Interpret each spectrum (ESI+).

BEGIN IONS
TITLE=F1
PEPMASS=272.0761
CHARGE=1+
57.034 4
68.026 4
69.034 4
70.066 4
73.029 3
81.034 4
83.050 11 C5H7O+
85.029 4 C4H5O2+
87.045 4
93.055 6 C3H9O3+
96.045 24 C5H6NO+
97.029 13 C5H5O2+
99.045 3
110.061 22 C6H8NO+
111.045 100 C6H7O2+
127.039 7 C6H7O3+
128.071 4
130.050 3
144.066 4
162.077 7
182.080 11
200.092 4 C9H14NO4+ (C2O3 lost)
208.060 4
208.095 3
213.087 9
224.090 4
226.104 5
236.092 3
240.086 4
254.066 5 C11H12NO6+ (H2O lost)
254.102 18
272.078 19 C11H14NO7+ (precursor)
END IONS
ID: Tentative composition C11H14NO7+. Retention 110 s.

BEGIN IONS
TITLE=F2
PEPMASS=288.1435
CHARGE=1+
85.029 12 C4H5O2+
97.029 4
108.045 27 C6H6NO+
126.055 100 C6H8NO2+
127.039 4
145.050 4
END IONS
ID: Ion formula C13H22NO6+; adduct and structure open. Retention 105 s.

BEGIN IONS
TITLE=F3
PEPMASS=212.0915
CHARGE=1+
96.045 4
122.060 3
122.097 9 C8H12N+ (C2H2O4 lost)
148.076 9 C9H10NO+ (CH2O2 + H2O lost)
150.092 100 C9H12NO+ (CH2O3 lost)
151.095 4
194.081 32 C10H12NO3+ (H2O lost)
212.089 13
END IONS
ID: Ion formula C10H14NO4+; adduct and structure open. Retention 107 s.

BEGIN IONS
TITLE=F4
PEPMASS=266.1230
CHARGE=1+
72.081 18 C4H10N+
73.029 16 C3H5O2+
81.034 15 C5H5O+
84.081 50 C5H10N+
87.045 19 C4H7O2+
95.061 16
97.029 20 C5H5O2+
104.071 11 C4H10NO2+
110.072 24
111.044 12 C6H7O2+
116.071 40 C5H10NO2+
120.066 14 C4H10NO3+
130.087 25 C6H12NO2+
137.108 12
144.066 37 C6H10NO3+
152.071 20 C8H10NO2+
156.077 30
160.061 12 C6H10NO4+
162.077 23 C6H12NO4+
166.052 21
167.057 21
170.082 22 C8H12NO3+ (C2H8O4 lost)
174.077 34 C7H12NO4+ (C3H8O3 lost)
176.082 13
178.098 12
182.082 13 C9H12NO3+ (CH8O4 lost)
202.108 14 C9H16NO4+ (CH2O2 + H2O lost)
202.127 12
220.073 46
220.118 19 C9H18NO5+ (CH2O2 lost)
221.105 48
230.103 54 C10H16NO5+ (2 H2O lost)
230.139 35
248.113 100 C10H18NO6+ (H2O lost)
248.149 80
249.099 41 C10H17O7+ (NH3 lost)
END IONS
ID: Likely formula C10H19NO7 ([M+H]+, ion C10H20NO7+). Retention 110 s.

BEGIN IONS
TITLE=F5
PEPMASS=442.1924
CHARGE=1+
72.082 52 C4H10N+
85.029 4 C4H5O2+
97.029 4
118.087 100 C5H12NO2+
127.040 3
130.087 3
216.125 4 C10H18NO4+
244.119 10 C11H18NO5+
262.129 14 C11H20NO6+
336.130 4
424.148 5
END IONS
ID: Likely formula C17H31NO12 ([M+H]+, ion C17H32NO12+). Retention 106 s.

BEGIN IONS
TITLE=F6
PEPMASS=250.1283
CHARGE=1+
85.029 6 C4H5O2+
86.061 21 C4H8NO+
87.045 6 C4H7O2+
88.040 7 C3H6NO2+
88.076 14 C4H10NO+
97.029 8 C5H5O2+
98.061 5 C5H8NO+
100.076 4 C5H10NO+
114.055 4 C5H8NO2+
116.071 26 C5H10NO2+
118.087 7 C5H12NO2+
130.087 5 C6H12NO2+
132.066 4 C5H10NO3+
135.024 8
144.066 85 C6H10NO3+
144.101 5
145.050 5 C6H9O4+
146.081 6 C6H12NO3+
153.055 8 C8H9O3+ (C2H11NO3 lost)
162.076 14 C6H12NO4+ (C4H8O2 lost)
166.087 8 C9H12NO2+ (CH8O4 lost)
168.102 5 C9H14NO2+ (CH6O4 lost)
172.061 6 C7H10NO4+ (C3H10O2 lost)
172.097 7 C8H14NO3+ (C2H6O3 lost)
186.113 9 C9H16NO3+ (CH2O2 + H2O lost)
190.071 19 C7H12NO5+ (C3H8O lost)
196.097 11 C10H14NO3+ (3 H2O lost)
202.108 13 C9H16NO4+ (CH4O2 lost)
204.088 23 C8H14NO5+ (C2H6O lost)
204.123 24 C9H18NO4+ (CH2O2 lost)
208.082 12 C7H14NO6+ (C3H6 lost)
214.108 54 C10H16NO4+ (2 H2O lost)
232.083 8
232.119 100 C10H18NO5+ (H2O lost)
233.093 5
250.129 62 C10H20NO6+ (precursor)
END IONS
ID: Ion formula C10H20NO6+; adduct and structure open. Retention 109 s.

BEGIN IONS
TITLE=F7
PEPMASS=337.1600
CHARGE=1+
70.066 16 C4H8N+
81.034 8 C5H5O+
85.029 6 C4H5O2+
97.029 7 C5H5O2+
99.045 6 C5H7O2+
110.060 12 C6H8NO+
111.045 5 C6H7O2+
112.076 30 C6H10NO+
114.056 27 C5H8NO2+
114.092 9 C6H12NO+
116.071 10 C5H10NO2+
127.039 7 C6H7O3+
130.050 9 C5H8NO3+
130.087 5 C6H12NO2+
134.045 5 C4H8NO4+
144.066 6 C6H10NO3+
158.081 7 C7H12NO3+
162.077 47 C6H12NO4+
175.108 10 C7H15N2O3+
176.093 9 C7H14NO4+
187.108 14 C8H15N2O3+
209.129 9 C11H17N2O2+
210.077 6 C10H12NO4+
212.056 7
216.087 15 C9H14NO5+
232.082 8 C9H14NO6+
234.098 6 C9H16NO6+
253.119 100 C12H17N2O4+ (CH8O4 lost)
261.108 22 C10H17N2O6+ (C3H8O2 lost)
265.119 7 C13H17N2O4+ (H8O4 lost)
273.109 17 C11H17N2O6+ (C2H8O2 lost)
283.130 6 C13H19N2O5+ (3 H2O lost)
291.117 9
319.117 6
319.161 9
320.135 16 C13H22NO8+ (NH3 lost)
END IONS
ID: Likely formula C13H24N2O8 ([M+H]+, ion C13H25N2O8+). Retention 105 s.

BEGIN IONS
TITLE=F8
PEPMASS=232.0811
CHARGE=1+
72.081 12 C4H10N+
115.087 5
158.081 4 C7H12NO3+ (C2H2O3 lost)
168.066 46 C8H10NO3+ (CH2O2 + H2O lost)
186.076 71 C8H12NO4+ (CH2O2 lost)
214.071 100 C9H12NO5+ (H2O lost)
214.106 14
232.082 41 C9H14NO6+ (precursor)
END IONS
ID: Ion formula C9H14NO6+; adduct and structure open. Likely class: Carboxylic acids and derivatives. Retention 110 s.

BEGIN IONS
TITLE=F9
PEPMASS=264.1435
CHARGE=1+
57.034 6 C3H5O+
69.034 7 C4H5O+
72.082 6 C4H10N+
73.029 12 C3H5O2+
85.029 10 C4H5O2+
88.076 6 C4H10NO+
97.029 19 C5H5O2+
102.056 10 C4H8NO2+
103.040 6 C4H7O3+
112.076 8 C6H10NO+
114.056 6 C5H8NO2+
115.040 9 C5H7O3+
116.071 31 C5H10NO2+
120.066 5 C4H10NO3+
130.050 6 C5H8NO3+
130.087 10 C6H12NO2+
133.050 9 C5H9O4+
140.071 17 C7H10NO2+
144.066 12 C6H10NO3+
158.082 48 C7H12NO3+
166.054 6
176.092 8 C7H14NO4+ (C4H8O2 lost)
186.077 16 C8H12NO4+ (C3H10O2 lost)
196.097 9 C10H14NO3+ (CH8O3 lost)
200.093 11 C9H14NO4+ (C2H8O2 lost)
204.088 14 C8H14NO5+ (C3H8O lost)
214.108 39 C10H16NO4+ (CH6O2 lost)
218.104 24 C9H16NO5+ (C2H6O lost)
218.130 5
222.098 9 C8H16NO6+ (C3H6 lost)
228.087 8
228.124 7 C11H18NO4+ (2 H2O lost)
232.118 8 C10H18NO5+ (CH4O lost)
246.098 24
246.134 100 C11H20NO5+ (H2O lost)
264.144 49 C11H22NO6+ (precursor)
END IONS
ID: Ion formula C11H22NO6+; adduct and structure open. Retention 107 s.

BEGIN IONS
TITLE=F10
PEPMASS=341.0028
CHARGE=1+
69.034 3
72.082 11
81.034 28 C5H5O+
98.985 100 H4O4P+
99.045 16 C5H7O2+
109.029 56 C6H5O2+
118.087 18
119.090 4
127.039 14 C6H7O3+
145.050 6 C6H9O4+
225.016 28
243.027 12 C6H12O8P+ (H3PO4 lost)
261.037 3
322.994 10 C6H13O11P2+ (H2O lost)
341.004 21 C6H15O12P2+ (precursor)
END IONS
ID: Likely formula C6H14O12P2 ([M+H]+, ion C6H15O12P2+). Likely class: Organooxygen compounds. Retention 109 s.
Structure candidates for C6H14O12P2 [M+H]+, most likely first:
- 1,6-di-O-phosphono-fructose, O=C(COP(=O)(O)O)C(O)C(O)C(O)COP(=O)(O)O: 16%
- Fosfructose, O=P(O)(O)OCC1OC(O)(COP(=O)(O)O)C(O)C1O: 14%
- 1D-Myo-inositol 1,3-bisphosphate, O=P(O)(O)OC1C(O)C(O)C(O)C(OP(=O)(O)O)C1O: 9%
- Glucose-1,6-diphosphate, O=P(O)(O)OCC1OC(OP(=O)(O)O)C(O)C(O)C1O: 7%
- O=P(O)(O)OCC1OC(O)C(OP(=O)(O)O)C(O)C1O (in silico): 4%
- not listed: 50%

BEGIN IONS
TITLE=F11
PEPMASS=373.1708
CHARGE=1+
70.066 100 C4H8N+
84.045 4
84.081 4
97.029 5 C5H5O2+
111.044 7 C6H7O2+
115.087 6 C5H11N2O+
116.071 3
128.071 6 C6H10NO2+
129.103 4 C6H13N2O+
130.050 10 C5H8NO3+
131.082 3
147.077 24 C5H11N2O3+
199.108 49 C9H15N2O3+
212.091 9
223.072 5 C10H11N2O4+
226.120 7 C10H16N3O3+
227.103 35 C10H15N2O4+
240.097 7
241.082 15 C10H13N2O5+
258.109 36 C10H16N3O5+
259.090 5
276.120 7 C10H18N3O6+ (C5H7NO lost)
283.094 15 C12H15N2O6+ (C3H10N2O lost)
309.108 3
325.104 4
328.146 4
337.100 4
338.129 3
355.111 17
355.154 5
356.137 13
END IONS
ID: Likely formula C15H24N4O7 ([M+H]+, ion C15H25N4O7+). Likely class: Carboxylic acids and derivatives. Retention 105 s.

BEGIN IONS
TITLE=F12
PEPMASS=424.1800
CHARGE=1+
69.034 5 C4H5O+
72.082 48 C4H10N+
73.029 6 C3H5O2+
81.034 6 C5H5O+
85.029 16 C4H5O2+
88.040 7 C3H6NO2+
97.029 15 C5H5O2+
99.044 6 C5H7O2+
109.029 5 C6H5O2+
118.087 100 C5H12NO2+
126.055 6 C6H8NO2+
127.040 12 C6H7O3+
128.071 5 C6H10NO2+
130.050 11 C5H8NO3+
130.087 11 C6H12NO2+
145.050 8 C6H9O4+
162.077 15 C6H12NO4+
180.065 6 C9H10NO3+
184.060 7
196.060 6
196.097 12 C10H14NO3+
198.111 6
202.071 6
216.124 23 C10H18NO4+
244.082 7 C10H14NO6+
244.119 50 C11H18NO5+
256.940 5
262.129 49 C11H20NO6+
327.105 10
340.153 5
341.098 8
360.128 8
378.179 5 C16H28NO9+ (CH2O2 lost)
388.124 11
406.123 13
406.171 9
END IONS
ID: Ion formula C17H30NO11+; adduct and structure open. Retention 107 s.

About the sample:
Source given for the study: cereal vinegar sediment (food)
Acquired on: Q Exactive HF-X
Preparation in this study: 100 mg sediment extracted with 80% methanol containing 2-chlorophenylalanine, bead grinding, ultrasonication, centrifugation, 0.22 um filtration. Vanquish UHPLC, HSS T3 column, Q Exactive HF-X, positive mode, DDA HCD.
Extract: 80% methanol
Method: positive mode, HSS T3, Q Exactive HF-X
Material: cereal vinegar sediment
Dataset: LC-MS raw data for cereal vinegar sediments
